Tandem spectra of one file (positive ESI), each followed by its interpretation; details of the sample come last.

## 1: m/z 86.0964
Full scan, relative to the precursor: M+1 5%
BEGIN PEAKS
41.040: 58 C3H5+ (C2H7N lost)
42.035: 70 C2H4N+ (C3H8 lost)
43.042: 3
43.051: 4
43.054: 3
44.051: 89
56.051: 100 C3H6N+ (C2H6 lost)
57.059: 82
58.068: 6
69.073: 3
70.064: 22 C4H8N+ (CH4 lost)
71.071: 4
86.094: 3
END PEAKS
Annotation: Likely formula C5H11N ([M+H]+, ion C5H12N+). Estimated probability 0.98. tR 265 s.

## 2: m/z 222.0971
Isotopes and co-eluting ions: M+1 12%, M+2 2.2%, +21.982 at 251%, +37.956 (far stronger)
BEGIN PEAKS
43.017: 6 C2H3O+
55.018: 3
55.052: 3
56.048: 3
60.046: 4 C2H6NO+
68.050: 3
69.032: 10 C4H5O+
70.062: 7
72.043: 3
80.050: 6 C5H6N+
81.033: 9 C5H5O+
83.012: 4 C4H3O2+
84.042: 26
96.042: 56
97.030: 17 C5H5O2+
98.058: 22
98.977: 16
99.046: 3
109.029: 12 C6H5O2+
126.053: 39
138.056: 100 C7H8NO2+ (CH8O4 lost)
144.064: 38 C6H10NO3+ (C2H6O3 lost)
END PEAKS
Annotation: Likely formula C8H15NO6 ([M+H]+, ion C8H16NO6+). Class: Organooxygen compounds. Estimated probability 0.98. tR 270 s.
Ranked candidates for C8H15NO6 [M+H]+: 0.38 N-acetylglucosamine, CC(=O)NC1C(O)OC(CO)C(O)C1O | 0.11 N-Acetyl-D-Mannosamine, CC(=O)NC(C=O)C(O)C(O)C(O)CO | 0.04 CC(=O)NC(C(=O)C(O)CO)C(O)CO | 0.47 something else

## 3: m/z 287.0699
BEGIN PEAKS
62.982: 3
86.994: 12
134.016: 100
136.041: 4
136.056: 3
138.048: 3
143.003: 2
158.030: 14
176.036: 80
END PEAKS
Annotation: No annotation. tR 336 s.

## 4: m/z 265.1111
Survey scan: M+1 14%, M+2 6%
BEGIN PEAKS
42.033: 2
81.043: 12
122.072: 100 C6H8N3+
144.049: 20
END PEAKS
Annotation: The ion is C12H17N4OS+. Class: Diazines. Estimated probability 1.00. tR 300 s.

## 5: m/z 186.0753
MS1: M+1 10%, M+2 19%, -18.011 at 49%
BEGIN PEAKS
42.033: 6 C2H4N+
43.016: 12
53.037: 12 C4H5+
55.053: 12 C4H7+
68.044: 12
69.029: 12
70.066: 24 C4H8N+
80.050: 12 C5H6N+
81.037: 18
83.048: 12 C5H7O+
84.043: 18 C4H6NO+
96.044: 100 C5H6NO+ (C3H6O3 lost)
97.028: 12 C5H5O2+ (C3H7NO2 lost)
98.066: 18
99.048: 12
109.020: 12
109.024: 12
113.043: 12
126.052: 24
127.041: 12
138.056: 82 C7H8NO2+ (CH4O2 lost)
144.068: 30
END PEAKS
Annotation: The ion is C8H12NO4+. Estimated probability 0.97. tR 271 s.

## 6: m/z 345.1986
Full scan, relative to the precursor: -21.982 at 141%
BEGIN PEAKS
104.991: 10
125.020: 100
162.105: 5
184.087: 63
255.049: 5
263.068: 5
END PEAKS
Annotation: The ion is C14H30N2NaO6+. This ion alone may not settle the call. Estimated probability 0.98. tR 342 s.

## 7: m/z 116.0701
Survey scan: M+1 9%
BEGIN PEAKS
41.038: 10 C3H5+ (C2H5NO2 lost)
56.050: 100 C3H6N+ (C2H4O2 lost)
70.065: 10 C4H8N+ (CH2O2 lost)
84.042: 14
END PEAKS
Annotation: Likely formula C5H9NO2 ([M+H]+, ion C5H10NO2+). Estimated probability 0.98. tR 282 s.

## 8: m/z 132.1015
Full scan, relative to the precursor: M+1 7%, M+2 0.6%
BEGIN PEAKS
41.038: 50 C3H5+ (C3H9NO2 lost)
42.032: 3
43.056: 4
44.049: 100 C2H6N+ (C4H8O2 lost)
45.033: 3
56.050: 11 C3H6N+ (C3H8O2 lost)
57.056: 14
58.066: 5 C3H8N+ (C3H6O2 lost)
69.069: 54 C5H9+ (CH5NO2 lost)
86.096: 48 C5H12N+ (CH2O2 lost)
END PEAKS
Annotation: The ion is C6H14NO2+. Class: Carboxylic acids and derivatives. Estimated probability 0.99. tR 265 s.

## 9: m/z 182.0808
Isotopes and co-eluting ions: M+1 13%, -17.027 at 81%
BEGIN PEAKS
65.040: 5
77.039: 19 C6H5+ phenyl
91.053: 100 C7H7+ benzyl/tropylium
95.049: 38 C6H7O+ (C3H5NO2 lost)
103.054: 2 C8H7+ (CH5NO3 lost)
107.049: 9 C7H7O+ hydroxybenzyl
109.067: 2
118.063: 4 C8H8N+ (CH2O2 + H2O lost)
119.047: 45
123.044: 27 C7H7O2+ (C2H5NO lost)
136.070: 25
END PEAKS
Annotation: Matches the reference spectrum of Tyrosine. Formula C9H11NO3, ion [M+H]+, structure C(=O)(O)C(N)Cc1ccc(O)cc1. Class: Organic acids and derivatives > Carboxylic acids and derivatives. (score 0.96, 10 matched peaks). tR 293 s.

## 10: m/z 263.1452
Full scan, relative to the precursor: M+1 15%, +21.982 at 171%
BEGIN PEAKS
44.048: 8 C2H6N+
90.055: 44 C3H8NO2+
132.074: 100
END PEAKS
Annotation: The ion is C8H19N6O4+. Class: Carboxylic acids and derivatives. Estimated probability 0.99. tR 337 s.

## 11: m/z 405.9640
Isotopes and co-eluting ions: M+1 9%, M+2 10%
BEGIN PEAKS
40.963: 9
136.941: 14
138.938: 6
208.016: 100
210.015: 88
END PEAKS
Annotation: Unassigned. tR 256 s.

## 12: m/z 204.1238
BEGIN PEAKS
46.065: 4
57.032: 8 C3H5O+
60.081: 16 C3H10N+ protonated trimethylamine
84.043: 4
85.031: 100
100.075: 4
101.075: 8
118.994: 16
141.982: 8
144.101: 8 C7H14NO2+ (C2H4O2 lost)
145.044: 4
END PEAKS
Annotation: Putatively Acetylcarnitine (C9H17NO4, [M+H]+): CC(=O)OC(CC(=O)[O-])C[N+](C)(C)C Shorthand CAR 2:0. Compound class: Fatty Acyls. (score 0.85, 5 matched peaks). tR 343 s.

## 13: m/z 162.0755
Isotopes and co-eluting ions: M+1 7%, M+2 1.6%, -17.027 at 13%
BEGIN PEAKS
41.039: 6 C3H5+
56.049: 32 C3H6N+
84.044: 100 C4H6NO+ (C2H6O3 lost)
END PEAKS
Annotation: The ion is C6H12NO4+. Class: Carboxylic acids and derivatives. Estimated probability 1.00. tR 282 s.

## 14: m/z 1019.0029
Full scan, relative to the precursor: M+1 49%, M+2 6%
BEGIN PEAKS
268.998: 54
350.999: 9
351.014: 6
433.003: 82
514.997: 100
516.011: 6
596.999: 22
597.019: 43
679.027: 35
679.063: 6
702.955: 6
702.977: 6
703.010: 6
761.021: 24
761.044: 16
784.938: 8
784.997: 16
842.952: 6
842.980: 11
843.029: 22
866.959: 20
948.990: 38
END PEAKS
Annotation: Unassigned. tR 312 s.

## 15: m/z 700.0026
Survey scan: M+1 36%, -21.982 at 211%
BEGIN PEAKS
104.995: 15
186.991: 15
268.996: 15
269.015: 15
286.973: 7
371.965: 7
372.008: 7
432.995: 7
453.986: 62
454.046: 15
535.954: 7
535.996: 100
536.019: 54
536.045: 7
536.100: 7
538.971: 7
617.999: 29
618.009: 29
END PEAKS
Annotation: Unknown. tR 324 s.

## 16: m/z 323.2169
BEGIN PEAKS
43.016: 2
60.084: 7
103.040: 7 C4H7O3+
125.012: 2
162.112: 100 C7H16NO3+
182.006: 2
189.033: 2
192.015: 4
END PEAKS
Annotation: The ion is C14H31N2O6+. Estimated probability 1.00. tR 342 s.

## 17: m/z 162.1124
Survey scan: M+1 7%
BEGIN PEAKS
41.040: 3
43.018: 74 C2H3O+
44.048: 8 C2H6N+
45.058: 6
57.032: 27 C3H5O+
58.065: 14 C3H8N+
59.073: 13
60.081: 72 C3H10N+
85.027: 100 C4H5O2+ (C3H11NO lost)
102.092: 58 C5H12NO+ (C2H4O2 lost)
103.037: 72 C4H7O3+ (C3H9N lost)
162.109: 17
END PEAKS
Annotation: The ion is C7H16NO3+. Class: Organonitrogen compounds. Estimated probability 1.00. tR 343 s.

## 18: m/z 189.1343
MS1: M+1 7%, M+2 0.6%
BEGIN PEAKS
60.054: 9
70.066: 100 C4H8N+
130.086: 4
END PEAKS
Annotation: Likely formula C7H16N4O2 ([M+H]+, ion C7H17N4O2+). Estimated probability 1.00. tR 262 s.
Ranked candidates for C7H16N4O2 [M+H]+: 0.14 Arginine methyl ester, COC(=O)C(N)CCCN=C(N)N | 0.86 something else

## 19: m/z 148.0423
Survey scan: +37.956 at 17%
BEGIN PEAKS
45.030: 16
46.995: 33 CH3S+
74.005: 100 C2H4NS+ (C3H6O2 lost)
88.021: 16 C3H6NS+ (C2H4O2 lost)
101.996: 16
120.012: 16 C3H6NO2S+ (C2H4 lost)
END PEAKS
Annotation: Likely formula C5H9NO2S ([M+H]+, ion C5H10NO2S+). Class: Carboxylic acids and derivatives. Estimated probability 0.96. tR 275 s.

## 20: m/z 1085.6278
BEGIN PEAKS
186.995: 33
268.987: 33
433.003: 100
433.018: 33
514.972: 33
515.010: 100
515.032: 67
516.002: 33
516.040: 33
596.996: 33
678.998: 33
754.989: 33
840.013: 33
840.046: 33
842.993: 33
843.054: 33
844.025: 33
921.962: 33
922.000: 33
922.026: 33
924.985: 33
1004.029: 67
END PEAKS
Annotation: Not annotated. tR 315 s.

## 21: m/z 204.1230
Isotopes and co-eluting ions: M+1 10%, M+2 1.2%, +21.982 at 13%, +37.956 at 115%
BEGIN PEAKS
60.081: 7 C3H10N+
85.027: 100 C4H5O2+
END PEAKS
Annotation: The ion is C9H18NO4+. Estimated probability 1.00. tR 297 s.

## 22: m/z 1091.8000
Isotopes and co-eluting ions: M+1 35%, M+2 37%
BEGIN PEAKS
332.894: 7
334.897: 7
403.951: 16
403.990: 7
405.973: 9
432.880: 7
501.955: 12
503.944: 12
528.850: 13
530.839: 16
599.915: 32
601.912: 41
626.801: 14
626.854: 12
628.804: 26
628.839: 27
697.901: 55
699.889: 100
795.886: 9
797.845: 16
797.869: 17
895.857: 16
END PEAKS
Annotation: Unknown. tR 257 s.

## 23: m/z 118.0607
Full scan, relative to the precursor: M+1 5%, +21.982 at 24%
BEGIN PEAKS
42.018: 4
43.028: 100
44.034: 4
55.032: 42
55.055: 7
58.066: 7
72.054: 45
72.078: 4
73.035: 7
73.062: 11
73.066: 4
76.040: 7 C2H6NO2+ (CH2N2 lost)
END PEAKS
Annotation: Likely formula C3H7N3O2 ([M+H]+, ion C3H8N3O2+). Class: Carboxylic acids and derivatives. Estimated probability 0.97. tR 342 s.

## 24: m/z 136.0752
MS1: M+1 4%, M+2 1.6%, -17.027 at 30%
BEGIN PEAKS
65.039: 35 C5H5+ (C3H5NO lost)
65.045: 9
91.055: 100 C7H7+ (CH3NO lost)
107.055: 35
END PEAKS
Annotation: The ion is C8H10NO+. Possibly formed in the source. Estimated probability 1.00. tR 293 s.

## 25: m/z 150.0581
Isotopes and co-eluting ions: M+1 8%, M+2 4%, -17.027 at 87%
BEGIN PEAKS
44.978: 3
56.049: 93 C3H6N+ (C2H6O2S lost)
61.010: 100 C2H5S+ (C3H7NO2 lost)
74.024: 7 C2H4NO2+ (C3H8S lost)
84.047: 2
87.027: 6 C4H7S+ (CH5NO2 lost)
102.057: 3
END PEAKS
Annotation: Methionine, C5H11NO2S, [M+H]+, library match (level 2). SMILES CSCCC(N)C(=O)O. Compound class: Carboxylic acids and derivatives. tR 277 s.

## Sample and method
Organism: Homo sapiens
Acquired on: ABI Sciex 6600 TripleTOF
Study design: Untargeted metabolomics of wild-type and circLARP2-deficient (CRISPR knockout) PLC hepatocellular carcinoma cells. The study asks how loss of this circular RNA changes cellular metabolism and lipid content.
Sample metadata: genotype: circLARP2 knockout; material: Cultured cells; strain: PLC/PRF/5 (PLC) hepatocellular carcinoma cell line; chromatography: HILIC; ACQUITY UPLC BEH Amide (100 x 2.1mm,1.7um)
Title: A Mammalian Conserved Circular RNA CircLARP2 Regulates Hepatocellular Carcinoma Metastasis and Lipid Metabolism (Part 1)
